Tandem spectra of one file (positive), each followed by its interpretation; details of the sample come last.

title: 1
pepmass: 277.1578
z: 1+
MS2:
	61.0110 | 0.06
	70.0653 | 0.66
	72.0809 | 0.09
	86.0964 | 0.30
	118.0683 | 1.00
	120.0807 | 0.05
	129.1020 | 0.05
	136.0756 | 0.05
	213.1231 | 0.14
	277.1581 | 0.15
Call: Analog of Met-Leu (CSCCC(N)C(=O)NC(CC(C)C)C(=O)O); mass difference +14.0157, +CH2. So [M+H]+ of C12H24N2O3S. Likely change: one more CH2 (methylated form or homolog). The link is tentative. It comes off at 124 s.
Peak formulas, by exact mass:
  277.1581: C12H25N2O3S+ (precursor)
  120.0807: C8H10N+
  118.0683: C5H12NS+
  86.0964: C5H12N+
  70.0653: C4H8N+
  61.0110: C2H5S+

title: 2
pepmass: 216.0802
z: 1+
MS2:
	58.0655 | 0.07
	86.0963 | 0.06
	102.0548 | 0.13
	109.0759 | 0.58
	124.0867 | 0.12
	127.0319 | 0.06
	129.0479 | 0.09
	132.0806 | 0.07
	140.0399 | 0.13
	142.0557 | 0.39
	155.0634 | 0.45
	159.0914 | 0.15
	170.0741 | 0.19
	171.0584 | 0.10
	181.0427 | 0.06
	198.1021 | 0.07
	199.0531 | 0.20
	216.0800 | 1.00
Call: C8H14N3O2S+; most likely C8H13N3O2S as [M+H]+. No structure assigned. Likely class: Carboxylic acids and derivatives. (p = 0.91). It comes off at 124 s.
Peak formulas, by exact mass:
  216.0800: C8H14N3O2S+ (precursor)
  199.0531: C8H11N2O2S+ (NH3 lost)
  181.0427: C8H9N2OS+ (H2O + NH3 lost)
  171.0584: C7H11N2OS+ (CH3NO lost)
  170.0741: C7H12N3S+ (CH2O2 lost)
  155.0634: C7H11N2S+ (CH3NO2 lost)
  140.0399: C6H8N2S+•
  129.0479: C5H9N2S+ (C3H5NO2 lost)
  127.0319: C5H7N2S+ (C3H7NO2 lost)
  124.0867: C6H10N3+ (C2H4O2S lost)
  109.0759: C6H9N2+
  102.0548: C4H8NO2+
  86.0963: C5H12N+
  58.0655: C3H8N+
Ranked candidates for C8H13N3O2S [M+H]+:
  9% CSc1ncn(C)c1CC(N)C(=O)O (in silico)
  8% CSc1ncc(CC(N)C(=O)O)n1C
  83% something else

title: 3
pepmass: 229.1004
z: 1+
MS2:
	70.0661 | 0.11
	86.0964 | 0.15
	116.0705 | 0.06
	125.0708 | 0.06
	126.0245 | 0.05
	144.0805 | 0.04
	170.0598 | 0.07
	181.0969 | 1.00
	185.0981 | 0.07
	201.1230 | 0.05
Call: C10H17N2O2S+; most likely C10H16N2O2S as [M+H]+. No structure assigned. Likely class: Carboxylic acids and derivatives. (p = 0.94). It comes off at 126 s.
Peak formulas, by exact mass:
  181.0969: C9H13N2O2+ (CH4S lost)
  144.0805: C10H10N+ (H7NO2S lost)
  125.0708: C6H9N2O+
  116.0705: C5H10NO2+
  86.0964: C5H12N+
Ranked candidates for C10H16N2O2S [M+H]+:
  49% cyclo(methionylpropyl), CSCCC1NC(=O)C2CCCN2C1=O
  51% something else

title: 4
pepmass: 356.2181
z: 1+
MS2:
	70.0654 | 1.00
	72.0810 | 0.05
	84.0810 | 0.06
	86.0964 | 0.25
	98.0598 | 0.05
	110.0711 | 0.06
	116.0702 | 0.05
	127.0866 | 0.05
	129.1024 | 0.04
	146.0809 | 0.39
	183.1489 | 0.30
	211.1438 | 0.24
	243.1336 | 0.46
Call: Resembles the [M+H]+ spectrum of diprotin A (CCC(C)C(N)C(=O)N1CCCC1C(=O)NC(C(=O)O)C(C)CC, m/z 342.2387); the precursor differs by +O -H2. Ion C17H30N3O5+, neutral C17H29N3O5. Probably CH2 oxidized to a carbonyl; the site is not known. The scaffold is a hypothesis. It comes off at 127 s.
Peak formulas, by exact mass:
  243.1336: C11H19N2O4+
  211.1438: C11H19N2O2+
  183.1489: C10H19N2O+
  146.0809: C6H12NO3+
  129.1024: C6H13N2O+
  116.0702: C5H10NO2+
  98.0598: C5H8NO+
  86.0964: C5H12N+
  84.0810: C5H10N+
  72.0810: C4H10N+
  70.0654: C4H8N+

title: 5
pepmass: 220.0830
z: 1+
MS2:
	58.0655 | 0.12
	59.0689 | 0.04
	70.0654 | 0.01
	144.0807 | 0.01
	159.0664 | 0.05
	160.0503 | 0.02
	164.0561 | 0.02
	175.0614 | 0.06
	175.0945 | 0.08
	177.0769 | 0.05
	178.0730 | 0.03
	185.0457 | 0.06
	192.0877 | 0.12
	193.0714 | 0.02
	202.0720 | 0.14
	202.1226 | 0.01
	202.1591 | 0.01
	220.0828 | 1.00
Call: [M+H]+ of C9H9N5O2; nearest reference CCC(=O)c1cnc2[nH]c(N)nc(=O)c2n1, or a close isomer. It comes off at 128 s.
Peak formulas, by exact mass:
  220.0828: C9H10N5O2+ (precursor)
  202.0720: C9H8N5O+ (H2O lost)
  193.0714: C8H9N4O2+ (HCN lost)
  192.0877: C8H10N5O+ (CO lost)
  185.0457: C9H5N4O+ (H2O + NH3 lost)
  177.0769: C8H9N4O+ (HNCO lost)
  175.0614: C8H7N4O+ (CH3NO lost)
  164.0561: C6H6N5O+ (C3H4O lost)
  160.0503: C8H6N3O+ (CH4N2O lost)
  159.0664: C8H7N4+ (CH3NO2 lost)

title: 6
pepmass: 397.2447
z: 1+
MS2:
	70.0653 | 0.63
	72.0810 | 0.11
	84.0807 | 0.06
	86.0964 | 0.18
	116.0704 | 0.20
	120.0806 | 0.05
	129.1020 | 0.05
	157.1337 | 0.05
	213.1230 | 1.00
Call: C19H33N4O5+; most likely C19H32N4O5 as [M+H]+. No structure assigned. Likely class: Polypeptides. (p = 0.98). It comes off at 131 s.
Peak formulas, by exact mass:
  213.1230: C10H17N2O3+
  157.1337: C8H17N2O+
  129.1020: C6H13N2O+
  120.0806: C8H10N+
  116.0704: C5H10NO2+
  86.0964: C5H12N+
  84.0807: C5H10N+
  72.0810: C4H10N+
  70.0653: C4H8N+
Ranked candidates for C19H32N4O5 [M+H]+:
  9% CC(C)CC(NC(=O)C(C)N)C(=O)N1CCCC1C(=O)N1CCCC1C(=O)O (in silico)
  7% CCC(C)C(NC(=O)C(C)N)C(=O)N1CCCC1C(=O)N1CCCC1C(=O)O (in silico)
  3% CC(C)CC(N)C(=O)NC(C)C(=O)N1CCCC1C(=O)N1CCCC1C(=O)O (in silico)
  81% something else

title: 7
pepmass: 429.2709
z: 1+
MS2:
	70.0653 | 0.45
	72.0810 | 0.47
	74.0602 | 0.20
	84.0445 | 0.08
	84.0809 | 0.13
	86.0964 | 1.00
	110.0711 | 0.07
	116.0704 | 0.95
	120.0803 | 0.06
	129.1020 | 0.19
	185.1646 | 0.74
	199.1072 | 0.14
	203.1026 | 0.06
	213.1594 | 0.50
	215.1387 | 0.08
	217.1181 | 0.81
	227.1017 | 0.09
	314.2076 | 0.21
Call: C20H37N4O6+; most likely C20H36N4O6 as [M+H]+. No structure assigned. (p = 0.96). It comes off at 132 s.
Peak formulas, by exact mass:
  314.2076: C15H28N3O4+
  227.1017: C10H15N2O4+
  217.1181: C9H17N2O4+
  215.1387: C10H19N2O3+
  213.1594: C11H21N2O2+
  203.1026: C8H15N2O4+
  199.1072: C9H15N2O3+
  185.1646: C10H21N2O+
  129.1020: C6H13N2O+
  120.0803: C8H10N+
  116.0704: C5H10NO2+
  110.0711: C5H8N3+
  86.0964: C5H12N+
  84.0809: C5H10N+
  84.0445: C4H6NO+
  74.0602: C3H8NO+
  72.0810: C4H10N+
  70.0653: C4H8N+

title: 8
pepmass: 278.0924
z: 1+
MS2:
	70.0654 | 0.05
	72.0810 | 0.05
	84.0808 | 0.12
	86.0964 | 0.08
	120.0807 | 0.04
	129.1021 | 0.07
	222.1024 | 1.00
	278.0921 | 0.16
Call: The ion is best explained as C16H12N3O2+. It comes off at 132 s.
Peak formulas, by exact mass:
  278.0921: C16H12N3O2+ (precursor)
  222.1024: C14H12N3+ (C2O2 lost)

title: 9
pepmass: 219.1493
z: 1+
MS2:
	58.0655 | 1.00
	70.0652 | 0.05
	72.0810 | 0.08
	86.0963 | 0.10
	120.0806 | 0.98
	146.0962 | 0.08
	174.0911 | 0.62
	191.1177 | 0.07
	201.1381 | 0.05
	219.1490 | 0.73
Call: C13H19N2O+; most likely C13H18N2O as [M+H]+. No structure assigned. (p = 0.97). It comes off at 133 s.
Peak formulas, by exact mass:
  219.1490: C13H19N2O+ (precursor)
  201.1381: C13H17N2+ (H2O lost)
  191.1177: C11H15N2O+ (C2H4 lost)
  174.0911: C11H12NO+ (C2H7N lost)
  146.0962: C10H12N+ (C3H7NO lost)
  120.0806: C8H10N+ (C5H9NO lost)
  86.0963: C5H12N+
  72.0810: C4H10N+
  70.0652: C4H8N+
  58.0655: C3H8N+
Ranked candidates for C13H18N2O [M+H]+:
  26% 5-MeO-DMT, COc1ccc2[nH]cc(CCN(C)C)c2c1
  74% something else

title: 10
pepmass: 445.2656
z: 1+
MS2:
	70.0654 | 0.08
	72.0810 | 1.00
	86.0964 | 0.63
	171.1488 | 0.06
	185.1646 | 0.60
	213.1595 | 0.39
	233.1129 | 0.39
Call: C20H37N4O7+; most likely C20H36N4O7 as [M+H]+. No structure assigned. (p = 1.00). It comes off at 134 s.
Peak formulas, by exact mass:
  233.1129: C9H17N2O5+
  213.1595: C11H21N2O2+
  185.1646: C10H21N2O+
  171.1488: C9H19N2O+
  86.0964: C5H12N+
  72.0810: C4H10N+
  70.0654: C4H8N+
Ranked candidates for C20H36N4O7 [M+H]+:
  9% CC(C)CC(N)C(=O)NC(C(=O)NC(C(=O)NC(CC(=O)O)C(=O)O)C(C)C)C(C)C (in silico)
  4% CC(C)CC(NC(=O)C(N)C(C)C)C(=O)NC(C(=O)NC(CC(=O)O)C(=O)O)C(C)C (in silico)
  87% something else

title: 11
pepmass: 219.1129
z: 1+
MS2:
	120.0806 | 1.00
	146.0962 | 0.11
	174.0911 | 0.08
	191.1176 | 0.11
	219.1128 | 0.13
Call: The ion is C12H15N2O2+. Likely class: Carboxylic acids and derivatives. (p = 1.00). It comes off at 137 s.
Peak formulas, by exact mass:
  219.1128: C12H15N2O2+ (precursor)
  191.1176: C11H15N2O+ (CO lost)
  174.0911: C11H12NO+ (CH3NO lost)
  146.0962: C10H12N+ (C2H3NO2 lost)
  120.0806: C8H10N+ (C4H5NO2 lost)
Ranked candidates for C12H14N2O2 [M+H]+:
  46% Cyclo(L-Phe-Ala), CC1NC(=O)C(Cc2ccccc2)NC1=O
  54% something else

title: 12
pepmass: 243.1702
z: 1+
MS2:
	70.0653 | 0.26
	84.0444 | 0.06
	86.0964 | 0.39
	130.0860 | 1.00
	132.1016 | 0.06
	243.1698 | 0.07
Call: C12H23N2O3+; most likely C12H22N2O3 as [M+H]+. No structure assigned. Likely class: Carboxylic acids and derivatives. (p = 0.98). It comes off at 140 s.
Peak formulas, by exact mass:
  243.1698: C12H23N2O3+ (precursor)
  132.1016: C6H14NO2+
  130.0860: C6H12NO2+
  86.0964: C5H12N+
  84.0444: C4H6NO+
  70.0653: C4H8N+

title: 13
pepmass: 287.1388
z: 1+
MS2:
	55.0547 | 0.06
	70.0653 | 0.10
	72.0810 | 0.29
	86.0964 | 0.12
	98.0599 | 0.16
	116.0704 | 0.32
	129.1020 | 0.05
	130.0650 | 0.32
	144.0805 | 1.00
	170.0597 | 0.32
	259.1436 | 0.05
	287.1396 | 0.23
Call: The ion is C16H19N2O3+. Likely class: Carboxylic acids and derivatives. (p = 0.99). It comes off at 140 s.
Peak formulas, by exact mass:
  287.1396: C16H19N2O3+ (precursor)
  259.1436: C15H19N2O2+ (CO lost)
  170.0597: C11H8NO+
  144.0805: C10H10N+
  130.0650: C9H8N+
  129.1020: C6H13N2O+
  116.0704: C5H10NO2+
  98.0599: C5H8NO+
  86.0964: C5H12N+
  72.0810: C4H10N+
  70.0653: C4H8N+
  55.0547: C4H7+

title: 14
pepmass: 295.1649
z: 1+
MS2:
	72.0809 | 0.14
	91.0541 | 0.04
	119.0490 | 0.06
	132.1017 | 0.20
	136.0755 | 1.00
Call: C15H23N2O4+; most likely C15H22N2O4 as [M+H]+. No structure assigned. Likely class: Carboxylic acids and derivatives. (p = 1.00). It comes off at 141 s.
Peak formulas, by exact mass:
  136.0755: C8H10NO+
  132.1017: C6H14NO2+
  119.0490: C8H7O+
  91.0541: C7H7+
  72.0809: C4H10N+

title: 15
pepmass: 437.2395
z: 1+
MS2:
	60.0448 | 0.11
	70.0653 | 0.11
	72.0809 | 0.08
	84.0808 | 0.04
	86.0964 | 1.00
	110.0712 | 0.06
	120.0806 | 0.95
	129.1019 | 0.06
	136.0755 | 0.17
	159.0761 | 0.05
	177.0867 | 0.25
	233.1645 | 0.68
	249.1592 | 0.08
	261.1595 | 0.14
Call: C21H33N4O6+; most likely C21H32N4O6 as [M+H]+. No structure assigned. Likely class: Polypeptides. (p = 0.98). It comes off at 144 s.
Peak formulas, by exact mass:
  261.1595: C15H21N2O2+
  249.1592: C14H21N2O2+
  233.1645: C14H21N2O+
  177.0867: C6H13N2O4+
  159.0761: C6H11N2O3+
  136.0755: C8H10NO+
  129.1019: C6H13N2O+
  120.0806: C8H10N+
  110.0712: C5H8N3+
  86.0964: C5H12N+
  84.0808: C5H10N+
  72.0809: C4H10N+
  70.0653: C4H8N+
  60.0448: C2H6NO+
Ranked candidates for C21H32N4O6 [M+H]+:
  13% CC(C)CC(NC(=O)C(N)Cc1ccccc1)C(=O)NC(C)C(=O)NC(CO)C(=O)O (in silico)
  4% CCC(C)C(NC(=O)C(N)Cc1ccccc1)C(=O)NC(C)C(=O)NC(CO)C(=O)O (in silico)
  83% something else

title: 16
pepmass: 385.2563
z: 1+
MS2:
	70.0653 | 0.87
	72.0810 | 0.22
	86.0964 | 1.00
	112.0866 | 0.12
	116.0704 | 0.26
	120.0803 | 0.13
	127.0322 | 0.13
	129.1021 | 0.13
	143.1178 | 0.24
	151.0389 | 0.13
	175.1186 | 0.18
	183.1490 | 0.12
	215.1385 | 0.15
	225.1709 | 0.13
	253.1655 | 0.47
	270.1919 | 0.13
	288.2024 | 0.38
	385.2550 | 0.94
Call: C17H33N6O4+; most likely C17H32N6O4 as [M+H]+. No structure assigned. (p = 0.95). It comes off at 145 s.
Peak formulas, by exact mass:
  385.2550: C17H33N6O4+ (precursor)
  288.2024: C12H26N5O3+ (C5H7NO lost)
  270.1919: C12H24N5O2+
  253.1655: C12H21N4O2+
  225.1709: C11H21N4O+
  215.1385: C10H19N2O3+
  183.1490: C10H19N2O+
  175.1186: C6H15N4O2+
  151.0389: C8H7O3+
  143.1178: C7H15N2O+
  129.1021: C6H13N2O+
  120.0803: C8H10N+
  116.0704: C5H10NO2+
  112.0866: C5H10N3+
  86.0964: C5H12N+
  72.0810: C4H10N+
  70.0653: C4H8N+

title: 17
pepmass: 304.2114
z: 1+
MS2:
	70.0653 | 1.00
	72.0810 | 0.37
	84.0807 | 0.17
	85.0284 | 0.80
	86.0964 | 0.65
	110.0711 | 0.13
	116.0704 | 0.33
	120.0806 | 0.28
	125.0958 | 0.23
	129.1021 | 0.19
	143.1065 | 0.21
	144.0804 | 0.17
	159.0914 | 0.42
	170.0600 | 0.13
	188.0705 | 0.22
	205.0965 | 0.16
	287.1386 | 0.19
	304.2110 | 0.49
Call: Lipid: CAR 8:0;O (C15H29NO5, [M+H]+). Only the carbons, unsaturation and extra oxygens of the chain are known. It comes off at 145 s.
Peak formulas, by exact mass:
  304.2110: C15H30NO5+ (precursor)
  144.0804: C10H10N+
  143.1065: C8H15O2+
  125.0958: C8H13O+
  120.0806: C8H10N+
  116.0704: C5H10NO2+
  86.0964: C5H12N+
  85.0284: C4H5O2+
  84.0807: C5H10N+
  72.0810: C4H10N+
  70.0653: C4H8N+

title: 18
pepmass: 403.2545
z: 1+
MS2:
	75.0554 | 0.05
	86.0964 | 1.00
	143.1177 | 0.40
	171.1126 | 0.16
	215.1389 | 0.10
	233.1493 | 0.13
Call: C18H35N4O6+; most likely C18H34N4O6 as [M+H]+. No structure assigned. Likely class: Polypeptides. (p = 0.99). It comes off at 146 s.
Peak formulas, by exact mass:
  233.1493: C10H21N2O4+
  215.1389: C10H19N2O3+
  171.1126: C8H15N2O2+
  143.1177: C7H15N2O+
  86.0964: C5H12N+
  75.0554: C2H7N2O+

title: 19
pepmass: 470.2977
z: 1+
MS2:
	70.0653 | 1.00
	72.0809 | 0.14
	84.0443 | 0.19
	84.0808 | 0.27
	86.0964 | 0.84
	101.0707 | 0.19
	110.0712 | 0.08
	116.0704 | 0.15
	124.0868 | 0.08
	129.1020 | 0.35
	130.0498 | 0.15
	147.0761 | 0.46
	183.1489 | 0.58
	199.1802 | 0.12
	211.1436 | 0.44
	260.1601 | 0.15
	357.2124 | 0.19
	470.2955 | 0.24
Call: C22H40N5O6+; most likely C22H39N5O6 as [M+H]+. No structure assigned. Likely class: Polypeptides. (p = 0.96). It comes off at 149 s.
Peak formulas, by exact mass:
  470.2955: C22H40N5O6+ (precursor)
  357.2124: C16H29N4O5+
  260.1601: C11H22N3O4+
  211.1436: C11H19N2O2+
  199.1802: C11H23N2O+
  183.1489: C10H19N2O+
  147.0761: C5H11N2O3+
  130.0498: C5H8NO3+
  129.1020: C6H13N2O+
  124.0868: C6H10N3+
  116.0704: C5H10NO2+
  110.0712: C5H8N3+
  101.0707: C4H9N2O+
  86.0964: C5H12N+
  84.0808: C5H10N+
  84.0443: C4H6NO+
  72.0809: C4H10N+
  70.0653: C4H8N+

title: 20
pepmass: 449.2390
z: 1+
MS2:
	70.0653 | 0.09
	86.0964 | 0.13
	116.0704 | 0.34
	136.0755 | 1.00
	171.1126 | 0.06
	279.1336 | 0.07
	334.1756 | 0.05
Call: C22H33N4O6+; most likely C22H32N4O6 as [M+H]+. No structure assigned. (p = 0.99). It comes off at 151 s.
Peak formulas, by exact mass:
  334.1756: C17H24N3O4+
  279.1336: C14H19N2O4+
  171.1126: C8H15N2O2+
  136.0755: C8H10NO+
  116.0704: C5H10NO2+
  86.0964: C5H12N+
  70.0653: C4H8N+

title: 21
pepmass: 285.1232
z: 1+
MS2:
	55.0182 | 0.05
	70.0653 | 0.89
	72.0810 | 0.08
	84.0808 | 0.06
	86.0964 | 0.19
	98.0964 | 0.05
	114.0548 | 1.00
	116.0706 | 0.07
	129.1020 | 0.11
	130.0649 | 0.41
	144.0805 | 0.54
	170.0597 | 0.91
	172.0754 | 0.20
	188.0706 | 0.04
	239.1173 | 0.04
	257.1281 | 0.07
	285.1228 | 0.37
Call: The ion is C16H17N2O3+. Likely class: Carboxylic acids and derivatives. (p = 0.99). It comes off at 154 s.
Peak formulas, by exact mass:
  285.1228: C16H17N2O3+ (precursor)
  257.1281: C15H17N2O2+ (CO lost)
  239.1173: C15H15N2O+ (CH2O2 lost)
  188.0706: C11H10NO2+ (C5H7NO lost)
  172.0754: C11H10NO+
  170.0597: C11H8NO+
  144.0805: C10H10N+
  130.0649: C9H8N+
  116.0706: C5H10NO2+
  114.0548: C5H8NO2+
  98.0964: C6H12N+
  84.0808: C5H10N+
  72.0810: C4H10N+
  70.0653: C4H8N+
  55.0182: C3H3O+

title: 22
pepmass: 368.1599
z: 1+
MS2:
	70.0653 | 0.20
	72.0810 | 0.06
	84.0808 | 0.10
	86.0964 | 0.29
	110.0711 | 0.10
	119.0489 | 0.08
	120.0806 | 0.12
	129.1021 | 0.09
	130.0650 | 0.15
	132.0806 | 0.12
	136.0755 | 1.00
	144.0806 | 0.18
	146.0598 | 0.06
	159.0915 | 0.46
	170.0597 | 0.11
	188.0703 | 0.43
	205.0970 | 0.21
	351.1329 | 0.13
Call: C20H22N3O4+; most likely C20H21N3O4 as [M+H]+. No structure assigned. Likely class: Carboxylic acids and derivatives. (p = 0.97). It comes off at 155 s.
Peak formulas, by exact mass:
  351.1329: C20H19N2O4+ (NH3 lost)
  205.0970: C11H13N2O2+
  188.0703: C11H10NO2+
  170.0597: C11H8NO+
  159.0915: C10H11N2+
  146.0598: C9H8NO+
  144.0806: C10H10N+
  136.0755: C8H10NO+
  132.0806: C9H10N+
  130.0650: C9H8N+
  129.1021: C6H13N2O+
  120.0806: C8H10N+
  119.0489: C8H7O+
  110.0711: C5H8N3+
  86.0964: C5H12N+
  84.0808: C5H10N+
  72.0810: C4H10N+
  70.0653: C4H8N+
Ranked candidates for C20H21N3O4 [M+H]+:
  50% YW dipeptide, NC(Cc1ccc(O)cc1)C(=O)NC(Cc1c[nH]c2ccccc12)C(=O)O
  9% Tryptophyltyrosine, NC(Cc1c[nH]c2ccccc12)C(=O)NC(Cc1ccc(O)cc1)C(=O)O
  7% NC(Cc1ccc(O)cc1)C(=O)OC(=O)C(N)Cc1c[nH]c2ccccc12
  3% NC(Cc1ccc(OC(=O)C(N)Cc2c[nH]c3ccccc23)cc1)C(=O)O
  31% something else

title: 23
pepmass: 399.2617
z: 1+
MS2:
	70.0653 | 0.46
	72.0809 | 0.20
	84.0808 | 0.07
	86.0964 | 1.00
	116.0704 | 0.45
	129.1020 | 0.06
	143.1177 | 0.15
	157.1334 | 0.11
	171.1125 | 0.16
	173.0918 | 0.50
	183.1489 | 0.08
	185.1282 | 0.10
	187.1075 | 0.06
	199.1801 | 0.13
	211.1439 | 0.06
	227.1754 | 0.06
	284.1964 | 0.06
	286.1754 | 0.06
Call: C19H35N4O5+; most likely C19H34N4O5 as [M+H]+. No structure assigned. Likely class: Polypeptides. (p = 0.94). It comes off at 156 s.
Peak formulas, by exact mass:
  286.1754: C13H24N3O4+
  284.1964: C14H26N3O3+
  227.1754: C12H23N2O2+
  211.1439: C11H19N2O2+
  199.1801: C11H23N2O+
  187.1075: C8H15N2O3+
  185.1282: C9H17N2O2+
  183.1489: C10H19N2O+
  173.0918: C7H13N2O3+
  171.1125: C8H15N2O2+
  157.1334: C8H17N2O+
  143.1177: C7H15N2O+
  129.1020: C6H13N2O+
  116.0704: C5H10NO2+
  86.0964: C5H12N+
  84.0808: C5H10N+
  72.0809: C4H10N+
  70.0653: C4H8N+
Ranked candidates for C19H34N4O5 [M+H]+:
  7% CCC(C)C(NC(=O)CN)C(=O)NC(C(=O)N1CCCC1C(=O)O)C(C)CC (in silico)
  6% CCC(C)C(NC(=O)CN)C(=O)NC(CC(C)C)C(=O)N1CCCC1C(=O)O (in silico)
  87% something else

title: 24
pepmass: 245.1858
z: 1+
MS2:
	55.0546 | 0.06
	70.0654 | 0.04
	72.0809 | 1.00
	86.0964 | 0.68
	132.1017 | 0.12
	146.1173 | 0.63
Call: C12H25N2O3+; most likely C12H24N2O3 as [M+H]+. No structure assigned. Likely class: Carboxylic acids and derivatives. (p = 1.00). It comes off at 163 s.
Peak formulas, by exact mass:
  146.1173: C7H16NO2+ (C5H9NO lost)
  132.1017: C6H14NO2+
  86.0964: C5H12N+
  72.0809: C4H10N+
  70.0654: C4H8N+
  55.0546: C4H7+

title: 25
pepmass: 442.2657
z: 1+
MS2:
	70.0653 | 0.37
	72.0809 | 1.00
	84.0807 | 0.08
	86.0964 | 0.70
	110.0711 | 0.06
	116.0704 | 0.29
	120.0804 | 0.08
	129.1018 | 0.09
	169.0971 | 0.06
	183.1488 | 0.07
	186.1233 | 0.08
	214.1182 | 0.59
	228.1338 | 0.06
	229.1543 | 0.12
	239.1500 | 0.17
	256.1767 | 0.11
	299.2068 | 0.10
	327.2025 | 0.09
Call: C20H36N5O6+; most likely C20H35N5O6 as [M+H]+. No structure assigned. (p = 0.97). It comes off at 163 s.
Peak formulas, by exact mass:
  327.2025: C15H27N4O4+
  299.2068: C14H27N4O3+
  256.1767: C11H22N5O2+
  239.1500: C11H19N4O2+
  229.1543: C11H21N2O3+
  228.1338: C10H18N3O3+
  214.1182: C9H16N3O3+
  186.1233: C8H16N3O2+
  183.1488: C10H19N2O+
  169.0971: C8H13N2O2+
  129.1018: C6H13N2O+
  120.0804: C8H10N+
  116.0704: C5H10NO2+
  110.0711: C5H8N3+
  86.0964: C5H12N+
  84.0807: C5H10N+
  72.0809: C4H10N+
  70.0653: C4H8N+

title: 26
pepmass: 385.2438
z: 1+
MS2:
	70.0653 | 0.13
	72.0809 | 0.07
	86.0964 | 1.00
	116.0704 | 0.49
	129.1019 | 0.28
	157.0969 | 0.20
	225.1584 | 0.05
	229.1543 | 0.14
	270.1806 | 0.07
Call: C18H33N4O5+; most likely C18H32N4O5 as [M+H]+. No structure assigned. (p = 0.97). It comes off at 163 s.
Peak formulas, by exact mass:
  270.1806: C13H24N3O3+
  229.1543: C11H21N2O3+
  157.0969: C7H13N2O2+
  129.1019: C6H13N2O+
  116.0704: C5H10NO2+
  86.0964: C5H12N+
  72.0809: C4H10N+
  70.0653: C4H8N+

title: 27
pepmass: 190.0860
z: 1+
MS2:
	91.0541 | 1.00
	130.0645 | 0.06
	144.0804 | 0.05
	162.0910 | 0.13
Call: The ion is C11H12NO2+. (p = 0.95). It comes off at 167 s.
Peak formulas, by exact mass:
  162.0910: C10H12NO+ (CO lost)
  144.0804: C10H10N+ (CH2O2 lost)
  130.0645: C9H8N+ (C2H4O2 lost)
  91.0541: C7H7+ (C4H5NO2 lost)

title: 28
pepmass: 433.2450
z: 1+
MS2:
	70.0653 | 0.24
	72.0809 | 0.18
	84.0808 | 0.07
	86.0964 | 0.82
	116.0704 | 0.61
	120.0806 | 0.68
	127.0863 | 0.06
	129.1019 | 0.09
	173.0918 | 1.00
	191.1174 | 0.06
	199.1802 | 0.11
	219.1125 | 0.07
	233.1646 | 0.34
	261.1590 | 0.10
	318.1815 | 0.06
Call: C22H33N4O5+; most likely C22H32N4O5 as [M+H]+. No structure assigned. (p = 0.93). It comes off at 168 s.
Peak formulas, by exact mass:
  318.1815: C17H24N3O3+
  261.1590: C15H21N2O2+
  233.1646: C14H21N2O+
  219.1125: C12H15N2O2+
  199.1802: C11H23N2O+
  191.1174: C11H15N2O+
  173.0918: C7H13N2O3+
  129.1019: C6H13N2O+
  127.0863: C6H11N2O+
  120.0806: C8H10N+
  116.0704: C5H10NO2+
  86.0964: C5H12N+
  84.0808: C5H10N+
  72.0809: C4H10N+
  70.0653: C4H8N+

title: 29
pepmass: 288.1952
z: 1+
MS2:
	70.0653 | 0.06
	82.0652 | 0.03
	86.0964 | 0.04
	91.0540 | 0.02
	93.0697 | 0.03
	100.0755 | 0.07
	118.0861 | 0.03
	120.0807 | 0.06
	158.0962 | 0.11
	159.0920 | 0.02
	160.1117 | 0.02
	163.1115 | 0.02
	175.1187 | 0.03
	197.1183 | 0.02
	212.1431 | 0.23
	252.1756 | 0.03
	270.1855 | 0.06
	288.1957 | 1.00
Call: The ion is C18H26NO2+. (p = 1.00). It comes off at 169 s.
Peak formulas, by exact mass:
  288.1957: C18H26NO2+ (precursor)
  270.1855: C18H24NO+ (H2O lost)
  212.1431: C15H18N+ (C3H8O2 lost)
  163.1115: C11H15O+
  160.1117: C11H14N+
  158.0962: C11H12N+
  120.0807: C8H10N+
  118.0861: C5H12NO2+
  100.0755: C5H10NO+
  93.0697: C7H9+
  91.0540: C7H7+
  86.0964: C5H12N+
  82.0652: C5H8N+
  70.0653: C4H8N+

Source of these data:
Source given for the study: environmental samples
MS platform: Q Exactive
Preparation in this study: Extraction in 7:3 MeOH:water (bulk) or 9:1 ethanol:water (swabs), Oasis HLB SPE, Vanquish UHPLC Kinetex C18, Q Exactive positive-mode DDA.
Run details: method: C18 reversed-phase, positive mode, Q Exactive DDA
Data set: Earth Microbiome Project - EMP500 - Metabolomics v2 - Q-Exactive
